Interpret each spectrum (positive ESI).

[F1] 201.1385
strong (>30%): 201.1382 [precursor]
weak (<5%): 55.9169 74.0967 [C4H12N+] 168.8839 172.0990 [C11H12N2+•] 186.1146 [C12H14N2+•]
What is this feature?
Likely formula C13H16N2 ([M+H]+, ion C13H17N2+). Elutes at 9.2 min.
Ranked candidates for C13H16N2 [M+H]+: 0.06 8-ethyl-2,3-dimethylquinolin-5-amine, CCc1ccc(N)c2cc(C)c(C)nc12 | 0.04 3-ethyl-1,6,8-trimethyl-2,7-naphthyridine, CCc1cc2cc(C)nc(C)c2c(C)n1 | 0.90 none of these

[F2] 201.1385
strong (>30%): 201.1382 [precursor]
weak (<5%): 75.9935 158.1027 172.0994 [C11H12N2+•] 186.1150 [C12H14N2+•]
Which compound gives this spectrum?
Likely formula C13H16N2 ([M+H]+, ion C13H17N2+). Elutes at 8.8 min.
Ranked candidates for C13H16N2 [M+H]+: 0.11 3-ethyl-2,4-dimethyl-5-(1H-pyrrol-2-ylmethylidene)pyrrole, CCC1=C(C)C(=Cc2ccc[nH]2)N=C1C | 0.04 8-ethyl-2,4-dimethylquinolin-5-amine, CCc1ccc(N)c2c(C)cc(C)nc12 | 0.85 none of these

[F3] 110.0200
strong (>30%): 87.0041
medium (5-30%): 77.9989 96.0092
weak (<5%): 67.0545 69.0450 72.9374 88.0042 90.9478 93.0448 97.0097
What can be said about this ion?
No confident match or formula. Elutes at 8.0 min.

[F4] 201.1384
strong (>30%): 201.1386 [precursor]
medium (5-30%): 145.1011 [C11H13+ (loss of C2H4N2)]
weak (<5%): 64.9776 67.8796 74.0969 [C4H12N+] 133.1705 159.1165 [C12H15+ (loss of CH2N2)]
What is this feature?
Composition C13H17N2+; not identified further. Elutes at 8.0 min.

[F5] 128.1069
strong (>30%): 69.0703 [C5H9+ (loss of C2H5NO)] 128.1069 [precursor]
medium (5-30%): 59.9307 70.0655 [C4H8N+ (loss of C3H6O)] 87.0189 88.0760 [C4H10NO+ (loss of C3H4)] 104.9517 118.9671
weak (<5%): 59.0607 86.9410 87.9766 88.0802 108.0276
What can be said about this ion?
Composition C7H14NO+; not identified further. Elutes at 9.3 min.
Ranked candidates for C7H13NO [M+H]+: 0.13 1-acetylpiperidine, CC(=O)N1CCCCC1 | 0.87 none of these

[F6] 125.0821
strong (>30%): 125.0822 [precursor]
medium (5-30%): 83.0606 [C4H7N2+ (loss of CH2N2)] 84.0557 [C3H6N3+ (loss of C2H3N)] 84.9458 107.0604 116.9717
weak (<5%): 63.0480
What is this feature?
Composition C5H9N4+; not identified further. Likely class: Diazines. Elutes at 11.3 min.

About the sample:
Organism or sample type: Rattus
MS platform: Q Exactive
Preparation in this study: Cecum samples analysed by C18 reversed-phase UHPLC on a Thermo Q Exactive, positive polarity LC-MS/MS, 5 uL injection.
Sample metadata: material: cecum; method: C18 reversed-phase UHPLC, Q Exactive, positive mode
Study: SEED - Rat Cecum
Keywords: SEED, CMI, rat, cecum
